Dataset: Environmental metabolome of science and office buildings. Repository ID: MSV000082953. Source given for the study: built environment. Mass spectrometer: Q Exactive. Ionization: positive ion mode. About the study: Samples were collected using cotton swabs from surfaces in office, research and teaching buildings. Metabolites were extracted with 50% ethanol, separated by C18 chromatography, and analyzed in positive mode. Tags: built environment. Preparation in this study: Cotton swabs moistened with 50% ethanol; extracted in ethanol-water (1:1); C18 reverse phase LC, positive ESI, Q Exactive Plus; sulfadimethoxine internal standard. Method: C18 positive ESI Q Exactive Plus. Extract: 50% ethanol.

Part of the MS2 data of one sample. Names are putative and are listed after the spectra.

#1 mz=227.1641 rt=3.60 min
mz: 71.0491, int: 34 C4H7O+ (C9H16O2 lost)
mz: 93.0698, int: 19 C7H9+ (C6H14O3 lost)
mz: 95.0854, int: 19 C7H11+ (C6H12O3 lost)
mz: 99.0440, int: 34 C5H7O2+ (C8H16O lost)
mz: 99.0803, int: 21 C6H11O+ (C7H12O2 lost)
mz: 100.1120, int: 29
mz: 107.0854, int: 21 C8H11+ (C5H12O3 lost)
mz: 109.1011, int: 100 C8H13+ (C5H10O3 lost)
mz: 121.1010, int: 24
mz: 123.0803, int: 51 C8H11O+ (C5H12O2 lost)
mz: 125.0959, int: 41
mz: 127.1116, int: 54 C8H15O+ (C5H8O2 lost)
mz: 133.1010, int: 22 C10H13+ (C3H10O3 lost)
mz: 149.0596, int: 26
mz: 151.1115, int: 58 C10H15O+ (C3H8O2 lost)
mz: 155.0702, int: 19 C8H11O3+ (C5H12 lost)
mz: 163.1115, int: 21 C11H15O+ (C2H8O2 lost)
mz: 167.0700, int: 49
mz: 173.1323, int: 22 C13H17+ (3 H2O lost)
mz: 177.0543, int: 19
mz: 191.1428, int: 30 C13H19O+ (2 H2O lost)
mz: 209.1527, int: 68 C13H21O2+ (H2O lost)
#2 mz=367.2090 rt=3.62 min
mz: 59.0487, int: 1 C3H7O+
mz: 93.0699, int: 1 C7H9+
mz: 95.0490, int: 1 C6H7O+
mz: 99.0440, int: 1 C5H7O2+
mz: 101.0597, int: 1 C5H9O2+
mz: 109.0647, int: 1 C7H9O+
mz: 123.0804, int: 1 C8H11O+
mz: 125.0960, int: 1
mz: 135.0803, int: 1 C9H11O+
mz: 165.0907, int: 1 C10H13O2+
mz: 183.1013, int: 1 C10H15O3+ (C8H17NaO3 lost)
mz: 223.1310, int: 1 C11H20NaO3+ (C7H12O3 lost)
mz: 249.1468, int: 1
mz: 251.1256, int: 1 C12H20NaO4+ (C6H12O2 lost)
mz: 291.1576, int: 1
mz: 309.1662, int: 1 C15H26NaO5+ (C3H6O lost)
mz: 331.1897, int: 1
mz: 349.1628, int: 1
mz: 349.1983, int: 10 C18H30NaO5+ (H2O lost)
mz: 350.2012, int: 1
mz: 367.2087, int: 100 C18H32NaO6+ precursor
#3 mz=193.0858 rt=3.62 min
mz: 93.0698, int: 6 C7H9+ (C4H4O3 lost)
mz: 105.0698, int: 32 C8H9+ (C3H4O3 lost)
mz: 107.0854, int: 7 C8H11+ (C3H2O3 lost)
mz: 119.0855, int: 5 C9H11+ (C2H2O3 lost)
mz: 133.0647, int: 47 C9H9O+ (C2H4O2 lost)
mz: 133.1010, int: 12
mz: 134.0680, int: 5
mz: 135.0803, int: 13 C9H11O+ (C2H2O2 lost)
mz: 135.1167, int: 6
mz: 147.1167, int: 8
mz: 151.1115, int: 5
mz: 161.0595, int: 100 C10H9O2+ (CH4O lost)
mz: 162.0629, int: 7
mz: 175.1115, int: 8
mz: 193.0857, int: 29 C11H13O3+ precursor

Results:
1 (227.1641): Ion formula C13H23O3+; adduct and structure open.
2 (367.2090): Ion C18H32NaO6+, likely [M+Na]+ of C18H32O6; structure open.
Chance of each structure for C18H32O6 [M+Na]+: 0.09 delta14-9-PhytoF, CCC(O)C=CC(O)C1CC(O)C(CCCCCCCC(=O)O)O1; 0.05 delta10-13-PhytoF, CCC1OC(C(O)C=CC(O)CCCCCCCC(=O)O)CC1O; 0.04 FA 18:2+4O, CCC(O)C1CC(O)C(C=CC(O)CCCCCCCC(=O)O)O1; 0.03 delta14-10-PhytoF, CCC(O)C=CC1OC(C(O)CCCCCCCC(=O)O)CC1O; 0.79 something else
3 (193.0858): Ion formula C11H13O3+; adduct and structure open.
